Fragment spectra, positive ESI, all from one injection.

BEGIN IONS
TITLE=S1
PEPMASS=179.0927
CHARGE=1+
81.045 7 C4H5N2+
95.061 26 C5H7N2+
96.056 5 C4H6N3+
97.040 4
97.077 3
110.072 4 C5H8N3+
120.056 6 C6H6N3+
124.087 3
137.082 100 C6H9N4+
138.066 4
138.103 4
161.082 6 C8H9N4+
162.102 5
179.093 22 C8H11N4O+ precursor
END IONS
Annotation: The ion is C8H11N4O+. Elutes at 12.1 min.

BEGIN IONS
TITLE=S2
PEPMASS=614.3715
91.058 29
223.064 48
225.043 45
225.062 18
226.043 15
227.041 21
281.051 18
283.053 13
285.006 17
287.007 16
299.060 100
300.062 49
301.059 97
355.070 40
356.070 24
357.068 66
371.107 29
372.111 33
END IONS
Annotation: Unassigned. Elutes at 12.2 min.

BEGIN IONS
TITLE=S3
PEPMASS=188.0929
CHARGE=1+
105.045 6 C6H5N2+
106.041 29 C5H4N3+
106.053 77 C6H6N2+•
107.061 25 C6H7N2+
120.056 17 C6H6N3+
122.071 10 C6H8N3+
123.982 6
146.071 9 C8H8N3+
146.998 15
147.067 100 C7H7N4+
147.079 66 C8H9N3+•
148.074 11 C7H8N4+•
149.045 16
161.082 19 C8H9N4+
165.009 17
165.077 31
167.055 20
188.093 74 C9H10N5+ precursor
END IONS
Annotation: The ion is C9H10N5+. Elutes at 12.2 min.

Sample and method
MS platform: Q Exactive
Study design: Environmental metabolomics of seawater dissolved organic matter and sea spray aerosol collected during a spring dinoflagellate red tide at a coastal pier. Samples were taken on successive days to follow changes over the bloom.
Run details: method: positive mode; run type: blank
Data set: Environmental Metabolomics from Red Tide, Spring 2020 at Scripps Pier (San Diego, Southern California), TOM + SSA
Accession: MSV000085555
